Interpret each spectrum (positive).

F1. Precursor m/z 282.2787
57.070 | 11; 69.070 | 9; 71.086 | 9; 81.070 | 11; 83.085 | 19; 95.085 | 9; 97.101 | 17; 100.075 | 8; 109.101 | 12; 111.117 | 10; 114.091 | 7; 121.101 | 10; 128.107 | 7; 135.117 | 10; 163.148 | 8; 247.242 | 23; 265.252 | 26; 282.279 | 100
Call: C18H35NO, seen as [M+H]+: FA 18:1 amide. Retention time: 883 s.
Peak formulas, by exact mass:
- 282.279 precursor
- 265.252 C18H33O+ (loss of NH3)
- 247.242 C18H31+ (loss of H2O + NH3)
- 135.117 C10H15+
- 128.107 C7H14NO+
- 121.101 C9H13+
- 114.091 C6H12NO+
- 111.117 C8H15+
- 109.101 C8H13+
- 100.075 C5H10NO+
- 97.101 C7H13+
- 95.085 C7H11+
- 83.085 C6H11+
- 81.070 C6H9+
- 71.086 C5H11+
- 69.070 C5H9+
- 57.070 C4H9+

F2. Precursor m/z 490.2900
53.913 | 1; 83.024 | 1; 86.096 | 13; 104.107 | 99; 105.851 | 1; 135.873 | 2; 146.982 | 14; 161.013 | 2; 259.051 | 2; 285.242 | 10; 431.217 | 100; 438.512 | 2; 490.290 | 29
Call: Lipid LPC 14:0 (C22H46NO7P, [M+Na]+), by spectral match. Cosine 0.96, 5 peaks. Retention time: 916 s.
Peak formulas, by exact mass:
- 490.290 precursor
- 431.217 C19H37NaO7P+ (loss of C3H9N)
- 285.242 C17H33O3+
- 146.982 C2H5NaO4P+
- 104.107 C5H14NO+
- 86.096 C5H12N+

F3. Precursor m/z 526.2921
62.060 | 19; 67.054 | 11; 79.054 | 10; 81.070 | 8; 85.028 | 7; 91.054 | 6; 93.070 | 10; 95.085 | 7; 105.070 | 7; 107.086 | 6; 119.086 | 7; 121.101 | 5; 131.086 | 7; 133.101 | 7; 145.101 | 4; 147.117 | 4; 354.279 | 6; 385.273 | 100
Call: Fragments are those of a lysophosphatidylethanolamine. Mass fits LPE 22:6, C27H44NO7P, as [M+H]+. Double-bond position and branching are not determined. Retention time: 885 s.
Peak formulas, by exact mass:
- 385.273 C25H37O3+
- 354.279 C24H36NO+
- 145.101 C11H13+
- 133.101 C10H13+
- 131.086 C10H11+
- 121.101 C9H13+
- 119.086 C9H11+
- 107.086 C8H11+
- 105.070 C8H9+
- 95.085 C7H11+
- 93.070 C7H9+
- 91.054 C7H7+
- 85.028 C4H5O2+
- 81.070 C6H9+
- 79.054 C6H7+
- 67.054 C5H7+
- 62.060 C2H8NO+

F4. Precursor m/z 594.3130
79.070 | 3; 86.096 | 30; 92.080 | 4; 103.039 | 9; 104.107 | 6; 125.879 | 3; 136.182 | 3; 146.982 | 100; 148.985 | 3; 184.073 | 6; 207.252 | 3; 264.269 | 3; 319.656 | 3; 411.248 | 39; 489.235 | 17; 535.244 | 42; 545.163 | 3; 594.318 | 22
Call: Best ion formula, uncertain: C29H50NNaO8P+. Retention time: 948 s.
Peak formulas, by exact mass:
- 594.318 precursor
- 535.244 C26H41NaO8P+ (loss of C3H9N)
- 146.982 C2H5NaO4P+
- 104.107 C5H14NO+
- 103.039 C4H7O3+
- 86.096 C5H12N+

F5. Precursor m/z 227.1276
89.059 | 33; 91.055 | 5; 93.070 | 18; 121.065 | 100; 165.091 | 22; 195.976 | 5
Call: Composition C12H19O4+; not identified further. Retention time: 906 s.
Peak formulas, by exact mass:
- 165.091 C10H13O2+ (loss of C2H6O2)
- 121.065 C8H9O+
- 93.070 C7H9+
- 91.055 C7H7+
- 89.059 C4H9O2+

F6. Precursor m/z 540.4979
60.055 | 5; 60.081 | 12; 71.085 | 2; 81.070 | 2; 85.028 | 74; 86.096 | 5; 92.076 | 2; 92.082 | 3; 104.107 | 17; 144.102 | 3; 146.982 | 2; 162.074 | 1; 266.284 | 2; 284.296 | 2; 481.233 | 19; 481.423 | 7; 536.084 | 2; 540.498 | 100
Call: [M+H]+ of CAR 26:0, C33H65NO4 (rule-based lipid annotation). The spectrum gives chain length, not branching or attachment site. Retention time: 907 s.
Peak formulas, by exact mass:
- 540.498 precursor
- 104.107 C5H14NO+
- 86.096 C5H12N+
- 85.028 C4H5O2+
- 60.081 C3H10N+

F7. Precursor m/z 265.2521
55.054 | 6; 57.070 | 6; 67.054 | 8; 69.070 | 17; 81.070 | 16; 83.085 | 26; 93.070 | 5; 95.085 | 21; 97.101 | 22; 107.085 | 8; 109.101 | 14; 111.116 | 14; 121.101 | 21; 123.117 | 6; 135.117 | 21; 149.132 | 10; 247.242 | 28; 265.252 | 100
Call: Composition C18H33O+; not identified further. Retention time: 968 s.
Peak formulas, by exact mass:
- 265.252 precursor
- 247.242 C18H31+ (loss of H2O)
- 149.132 C11H17+
- 135.117 C10H15+
- 123.117 C9H15+
- 121.101 C9H13+
- 111.116 C8H15+
- 109.101 C8H13+
- 107.085 C8H11+
- 97.101 C7H13+
- 95.085 C7H11+
- 93.070 C7H9+
- 83.085 C6H11+
- 81.070 C6H9+
- 69.070 C5H9+
- 67.054 C5H7+
- 57.070 C4H9+
- 55.054 C4H7+

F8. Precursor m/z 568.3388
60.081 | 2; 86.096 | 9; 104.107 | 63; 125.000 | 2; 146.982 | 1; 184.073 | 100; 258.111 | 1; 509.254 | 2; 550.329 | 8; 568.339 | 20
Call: Lipid: LPC 22:6 (C30H50NO7P, [M+H]+). Retention time: 924 s.
Peak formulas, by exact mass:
- 568.339 precursor
- 550.329 C30H49NO6P+ (loss of H2O)
- 184.073 C5H15NO4P+
- 104.107 C5H14NO+
- 86.096 C5H12N+

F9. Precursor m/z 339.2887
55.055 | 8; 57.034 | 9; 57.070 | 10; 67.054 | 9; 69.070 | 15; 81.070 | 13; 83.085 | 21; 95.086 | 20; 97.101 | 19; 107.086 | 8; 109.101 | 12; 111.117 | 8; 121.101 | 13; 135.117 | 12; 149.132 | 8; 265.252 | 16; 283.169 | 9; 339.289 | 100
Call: Ion C21H39O3+, likely [M+H-H2O]+ of C21H40O4; structure open. Likely class: Glycerolipids. Retention time: 968 s.
Peak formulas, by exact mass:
- 339.289 precursor
- 265.252 C18H33O+ (loss of C3H6O2)
- 149.132 C11H17+
- 135.117 C10H15+
- 121.101 C9H13+
- 111.117 C8H15+
- 109.101 C8H13+
- 107.086 C8H11+
- 97.101 C7H13+
- 95.086 C7H11+
- 83.085 C6H11+
- 81.070 C6H9+
- 69.070 C5H9+
- 67.054 C5H7+
- 57.070 C4H9+
- 57.034 C3H5O+
- 55.055 C4H7+

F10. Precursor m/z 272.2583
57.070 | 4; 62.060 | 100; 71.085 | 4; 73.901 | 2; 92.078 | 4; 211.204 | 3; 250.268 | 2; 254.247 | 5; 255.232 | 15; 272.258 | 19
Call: Level 3: NAE 14:0 | C16H33NO2 | [M+H]+. Retention time: 892 s.
Peak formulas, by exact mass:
- 272.258 precursor
- 255.232 C16H31O2+ (loss of NH3)
- 254.247 C16H32NO+ (loss of H2O)
- 62.060 C2H8NO+

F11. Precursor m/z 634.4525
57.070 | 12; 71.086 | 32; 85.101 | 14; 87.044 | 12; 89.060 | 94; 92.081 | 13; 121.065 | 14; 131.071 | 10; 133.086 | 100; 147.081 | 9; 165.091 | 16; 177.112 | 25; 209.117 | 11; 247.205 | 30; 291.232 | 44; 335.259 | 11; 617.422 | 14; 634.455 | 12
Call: [M+NH4]+, C33H60O10, CCCCCCCCCc1ccc(OCCOCCOCCOCCOCCOCCOCCOCCOCCO)cc1, Nonoxynol-9 [level 2] Stereochemistry is not determined. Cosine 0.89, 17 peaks. Retention time: 906 s.
Peak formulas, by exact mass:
- 634.455 precursor
- 291.232 C19H31O2+
- 247.205 C17H27O+
- 209.117 C12H17O3+
- 177.112 C8H17O4+
- 165.091 C10H13O2+
- 147.081 C10H11O+
- 133.086 C6H13O3+
- 131.071 C6H11O3+
- 121.065 C8H9O+
- 89.060 C4H9O2+
- 87.044 C4H7O2+
- 85.101 C6H13+
- 71.086 C5H11+
- 57.070 C4H9+

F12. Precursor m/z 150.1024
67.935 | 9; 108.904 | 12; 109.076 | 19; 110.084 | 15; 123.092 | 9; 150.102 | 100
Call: Composition C8H12N3+; not identified further. Retention time: 991 s.
Peak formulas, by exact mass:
- 150.102 precursor
- 123.092 C7H11N2+ (loss of HCN)
- 109.076 C6H9N2+ (loss of C2H3N)

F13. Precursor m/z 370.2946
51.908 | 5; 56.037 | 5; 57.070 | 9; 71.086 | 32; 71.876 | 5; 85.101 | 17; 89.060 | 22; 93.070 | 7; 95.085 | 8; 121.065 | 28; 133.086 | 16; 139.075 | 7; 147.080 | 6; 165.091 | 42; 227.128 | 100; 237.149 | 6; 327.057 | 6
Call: Ion C21H40NO4+, likely [M+NH4]+ of C21H36O4; structure open. Retention time: 903 s.
Peak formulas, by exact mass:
- 227.128 C12H19O4+
- 165.091 C10H13O2+
- 147.080 C10H11O+
- 139.075 C8H11O2+
- 121.065 C8H9O+
- 95.085 C7H11+
- 93.070 C7H9+
- 85.101 C6H13+
- 71.086 C5H11+
- 57.070 C4H9+
Candidates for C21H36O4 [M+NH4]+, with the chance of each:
- 0.29 CCCCCCC(C)(C)c1ccc(OCCOCCOCCO)cc1
- 0.71 none of these

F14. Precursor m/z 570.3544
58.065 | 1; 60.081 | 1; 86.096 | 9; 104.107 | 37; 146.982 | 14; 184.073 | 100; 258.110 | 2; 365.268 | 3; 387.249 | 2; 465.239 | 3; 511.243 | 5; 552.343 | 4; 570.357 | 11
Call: Composition C30H53NO7P+; not identified further. Likely class: Glycerophospholipids. Retention time: 991 s.
Peak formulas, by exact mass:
- 570.357 precursor
- 552.343 C30H51NO6P+ (loss of H2O)
- 184.073 C5H15NO4P+
- 104.107 C5H14NO+
- 86.096 C5H12N+

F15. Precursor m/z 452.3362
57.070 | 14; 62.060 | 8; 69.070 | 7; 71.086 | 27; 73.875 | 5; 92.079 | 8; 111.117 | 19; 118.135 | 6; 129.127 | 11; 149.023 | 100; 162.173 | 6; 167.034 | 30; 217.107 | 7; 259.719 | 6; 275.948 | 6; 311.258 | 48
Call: Ion C26H46NO5+, likely [M+NH4]+ of C26H42O5; structure open. Retention time: 916 s.
Peak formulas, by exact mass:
- 311.258 C19H35O3+
- 217.107 C10H17O5+
- 167.034 C8H7O4+
- 149.023 C8H5O3+
- 129.127 C8H17O+
- 111.117 C8H15+
- 71.086 C5H11+
- 69.070 C5H9+
- 57.070 C4H9+

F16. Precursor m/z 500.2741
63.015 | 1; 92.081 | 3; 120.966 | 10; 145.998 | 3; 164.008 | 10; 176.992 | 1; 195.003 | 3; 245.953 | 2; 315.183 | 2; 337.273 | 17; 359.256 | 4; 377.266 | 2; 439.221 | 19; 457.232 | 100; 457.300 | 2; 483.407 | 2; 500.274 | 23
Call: [M+Na]+ of LPE 18:2, C23H44NO7P. Retention time: 919 s.
Peak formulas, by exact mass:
- 500.274 precursor
- 457.232 C21H39NaO7P+ (loss of C2H5N)
- 439.221 C21H37NaO6P+ (loss of C2H7NO)
- 359.256 C21H36NaO3+
- 337.273 C21H37O3+
- 164.008 C2H8NNaO4P+

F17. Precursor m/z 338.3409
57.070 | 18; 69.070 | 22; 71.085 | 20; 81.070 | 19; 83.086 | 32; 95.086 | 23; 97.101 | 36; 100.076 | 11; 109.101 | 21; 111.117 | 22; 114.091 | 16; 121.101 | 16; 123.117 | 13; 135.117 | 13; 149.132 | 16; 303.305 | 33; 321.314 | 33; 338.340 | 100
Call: [M+H]+ of FA 22:1 amide, C22H43NO. Retention time: 907 s.
Peak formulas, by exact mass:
- 338.340 precursor
- 321.314 C22H41O+ (loss of NH3)
- 303.305 C22H39+ (loss of H2O + NH3)
- 149.132 C11H17+
- 135.117 C10H15+
- 123.117 C9H15+
- 121.101 C9H13+
- 114.091 C6H12NO+
- 111.117 C8H15+
- 109.101 C8H13+
- 100.076 C5H10NO+
- 97.101 C7H13+
- 95.086 C7H11+
- 83.086 C6H11+
- 81.070 C6H9+
- 71.085 C5H11+
- 69.070 C5H9+
- 57.070 C4H9+

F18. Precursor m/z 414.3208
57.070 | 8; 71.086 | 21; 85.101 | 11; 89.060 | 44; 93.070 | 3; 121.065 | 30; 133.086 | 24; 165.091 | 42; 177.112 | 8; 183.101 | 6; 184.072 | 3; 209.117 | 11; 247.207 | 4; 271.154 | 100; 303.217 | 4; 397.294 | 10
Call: Composition C23H44NO5+; not identified further. Retention time: 904 s.
Peak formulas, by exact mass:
- 397.294 C23H41O5+ (loss of NH3)
- 271.154 C14H23O5+
- 209.117 C12H17O3+
- 183.101 C10H15O3+
- 165.091 C10H13O2+
- 121.065 C8H9O+
- 85.101 C6H13+
- 71.086 C5H11+
- 57.070 C4H9+

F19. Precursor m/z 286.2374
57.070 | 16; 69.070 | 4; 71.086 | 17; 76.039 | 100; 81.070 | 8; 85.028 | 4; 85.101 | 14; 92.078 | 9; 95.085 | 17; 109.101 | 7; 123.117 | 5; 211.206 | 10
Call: Putatively Gly-C14:0 (C16H31NO3, [M+H]+): C(CC)CCCCCCCCCCC(=O)NCC(=O)O Branching and double-bond position are not determined by this spectrum. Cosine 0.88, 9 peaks. Retention time: 885 s.
Peak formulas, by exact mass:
- 123.117 C9H15+
- 109.101 C8H13+
- 95.085 C7H11+
- 85.101 C6H13+
- 81.070 C6H9+
- 76.039 C2H6NO2+
- 71.086 C5H11+
- 69.070 C5H9+
- 57.070 C4H9+

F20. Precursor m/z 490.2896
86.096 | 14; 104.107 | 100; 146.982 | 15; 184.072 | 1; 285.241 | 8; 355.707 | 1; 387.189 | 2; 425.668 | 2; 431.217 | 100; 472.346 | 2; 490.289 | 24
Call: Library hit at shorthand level: LPC 14:0 | C22H46NO7P | [M+Na]+. Branching and the place of the chain on the backbone are not determined. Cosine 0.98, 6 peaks. Retention time: 890 s.
Peak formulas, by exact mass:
- 490.289 precursor
- 431.217 C19H37NaO7P+ (loss of C3H9N)
- 146.982 C2H5NaO4P+
- 104.107 C5H14NO+
- 86.096 C5H12N+

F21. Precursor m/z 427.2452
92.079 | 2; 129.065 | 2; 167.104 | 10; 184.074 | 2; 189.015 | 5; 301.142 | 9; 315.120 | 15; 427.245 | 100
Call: Ion C24H36NaO5+, likely [M+Na]+ of C24H36O5; structure open. Retention time: 919 s.
Peak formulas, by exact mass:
- 427.245 precursor
- 315.120 C16H20NaO5+
- 301.142 C16H22NaO4+
- 189.015 C8H6NaO4+
- 184.074 C9H12O4+•
- 167.104 C8H16NaO2+
Candidates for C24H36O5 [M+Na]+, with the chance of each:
- 0.08 CCCCC(CC)COC(=O)c1ccccc1C(=O)OCC(CC)CCC(C)=O (in silico)
- 0.05 2-O-octanoyl 1-O-octyl benzene-1,2-dicarboxylate, CCCCCCCCOC(=O)c1ccccc1C(=O)OC(=O)CCCCCCC
- 0.87 none of these

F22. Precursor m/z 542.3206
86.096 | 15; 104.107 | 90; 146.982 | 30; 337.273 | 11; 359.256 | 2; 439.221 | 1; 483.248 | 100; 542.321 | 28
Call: Ion C26H50NNaO7P+, likely [M+Na]+ of C26H50NO7P; structure open. Retention time: 977 s.
Peak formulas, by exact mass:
- 542.321 precursor
- 483.248 C23H41NaO7P+ (loss of C3H9N)
- 337.273 C21H37O3+
- 146.982 C2H5NaO4P+
- 104.107 C5H14NO+
- 86.096 C5H12N+

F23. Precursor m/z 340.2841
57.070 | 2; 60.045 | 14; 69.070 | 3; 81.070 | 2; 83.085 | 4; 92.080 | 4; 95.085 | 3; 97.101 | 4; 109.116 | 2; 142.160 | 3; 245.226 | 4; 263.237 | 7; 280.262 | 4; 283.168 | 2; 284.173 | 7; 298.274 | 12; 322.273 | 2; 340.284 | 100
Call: Composition C20H38NO3+; not identified further. Retention time: 912 s.
Peak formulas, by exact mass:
- 340.284 precursor
- 322.273 C20H36NO2+ (loss of H2O)
- 298.274 C18H36NO2+ (loss of C2H2O)
- 263.237 C18H31O+ (loss of C2H7NO2)
- 245.226 C18H29+ (loss of C2H9NO3)
- 142.160 C9H20N+
- 97.101 C7H13+
- 95.085 C7H11+
- 83.085 C6H11+
- 81.070 C6H9+
- 69.070 C5H9+
- 60.045 C2H6NO+
- 57.070 C4H9+

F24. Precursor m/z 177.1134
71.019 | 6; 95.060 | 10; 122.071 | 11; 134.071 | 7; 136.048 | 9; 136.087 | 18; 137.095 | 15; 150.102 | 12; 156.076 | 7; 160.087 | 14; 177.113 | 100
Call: Composition C9H13N4+; not identified further. Retention time: 998 s.
Peak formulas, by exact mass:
- 177.113 precursor
- 160.087 C9H10N3+ (loss of NH3)
- 150.102 C8H12N3+ (loss of HCN)
- 137.095 C7H11N3+•
- 136.087 C7H10N3+ (loss of C2H3N)
- 134.071 C7H8N3+ (loss of C2H5N)
- 122.071 C6H8N3+ (loss of C3H5N)
- 95.060 C5H7N2+ (loss of C4H6N2)

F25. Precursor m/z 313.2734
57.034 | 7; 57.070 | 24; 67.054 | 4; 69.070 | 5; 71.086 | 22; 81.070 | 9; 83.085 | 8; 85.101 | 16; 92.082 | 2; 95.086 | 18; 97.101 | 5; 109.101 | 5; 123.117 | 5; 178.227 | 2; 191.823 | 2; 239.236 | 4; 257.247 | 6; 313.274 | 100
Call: Composition C19H37O3+; not identified further. Retention time: 961 s.
Peak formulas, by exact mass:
- 313.274 precursor
- 257.247 C16H33O2+ (loss of C3H4O)
- 239.236 C16H31O+ (loss of C3H6O2)
- 123.117 C9H15+
- 109.101 C8H13+
- 97.101 C7H13+
- 95.086 C7H11+
- 85.101 C6H13+
- 83.085 C6H11+
- 81.070 C6H9+
- 71.086 C5H11+
- 69.070 C5H9+
- 67.054 C5H7+
- 57.070 C4H9+
- 57.034 C3H5O+

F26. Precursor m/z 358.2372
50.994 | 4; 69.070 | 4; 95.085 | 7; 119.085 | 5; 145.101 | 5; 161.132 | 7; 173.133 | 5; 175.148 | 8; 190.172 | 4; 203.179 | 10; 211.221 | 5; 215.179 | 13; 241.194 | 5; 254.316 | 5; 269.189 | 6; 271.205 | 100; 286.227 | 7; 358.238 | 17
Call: Best ion formula, uncertain: C22H32NO3+. Retention time: 953 s.
Peak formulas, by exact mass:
- 358.238 precursor
- 271.205 C19H27O+ (loss of C3H5NO2)
- 269.189 C19H25O+ (loss of C3H7NO2)
- 241.194 C18H25+
- 215.179 C16H23+
- 203.179 C15H23+
- 175.148 C13H19+
- 173.133 C13H17+
- 161.132 C12H17+
- 145.101 C11H13+
- 119.085 C9H11+
- 95.085 C7H11+
- 69.070 C5H9+

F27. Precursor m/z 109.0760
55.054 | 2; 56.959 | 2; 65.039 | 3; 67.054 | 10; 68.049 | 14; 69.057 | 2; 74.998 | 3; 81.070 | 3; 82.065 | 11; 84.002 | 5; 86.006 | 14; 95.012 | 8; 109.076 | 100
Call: Composition C6H9N2+; not identified further. Retention time: 904 s.
Peak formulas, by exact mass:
- 109.076 precursor
- 82.065 C5H8N+ (loss of HCN)
- 68.049 C4H6N+ (loss of C2H3N)
- 67.054 C5H7+ (loss of CH2N2)
- 65.039 C5H5+ (loss of CH4N2)
- 55.054 C4H7+ (loss of C2H2N2)

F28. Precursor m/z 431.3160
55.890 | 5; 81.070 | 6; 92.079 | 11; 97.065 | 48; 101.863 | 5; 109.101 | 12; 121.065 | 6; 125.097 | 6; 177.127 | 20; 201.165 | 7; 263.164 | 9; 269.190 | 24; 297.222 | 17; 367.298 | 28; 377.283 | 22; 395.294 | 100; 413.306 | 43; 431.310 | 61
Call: Level 3: C27H42O4 | [M+H]+ | CC(CCCC(C)C1CCC2C3C(O)CC4=CC(=O)CCC4(C)C3CCC12C)C(=O)O or isomer. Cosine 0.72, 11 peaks. Retention time: 878 s.
Peak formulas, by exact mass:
- 413.306 C27H41O3+ (loss of H2O)
- 395.294 C27H39O2+ (loss of 2 H2O)
- 377.283 C27H37O+ (loss of 3 H2O)
- 367.298 C26H39O+ (loss of CH2O2 + H2O)
- 297.222 C21H29O+
- 269.190 C19H25O+
- 177.127 C12H17O+
- 109.101 C8H13+
- 97.065 C6H9O+
- 81.070 C6H9+

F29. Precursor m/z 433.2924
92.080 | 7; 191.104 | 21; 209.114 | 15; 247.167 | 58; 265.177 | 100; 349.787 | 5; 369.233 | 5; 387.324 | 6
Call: Ion C24H42NaO5+, likely [M+Na]+ of C24H42O5; structure open. Retention time: 897 s.
Peak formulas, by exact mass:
- 265.177 C14H26NaO3+
- 247.167 C14H24NaO2+
- 209.114 C10H18NaO3+
- 191.104 C10H16NaO2+
Candidates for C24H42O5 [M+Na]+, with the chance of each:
- 0.41 3-(3-hydroxytetradec-2-enoyloxy)dec-2-enoic acid, CCCCCCCCCCCC(O)=CC(=O)OC(=CC(=O)O)CCCCCCC
- 0.28 3-(3-hydroxydec-2-enoyloxy)tetradec-2-enoic acid, CCCCCCCCCCCC(=CC(=O)O)OC(=O)C=C(O)CCCCCCC
- 0.31 none of these

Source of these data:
Organism: Homo sapiens
Material: plasma (reference material SRM 1950)
Method: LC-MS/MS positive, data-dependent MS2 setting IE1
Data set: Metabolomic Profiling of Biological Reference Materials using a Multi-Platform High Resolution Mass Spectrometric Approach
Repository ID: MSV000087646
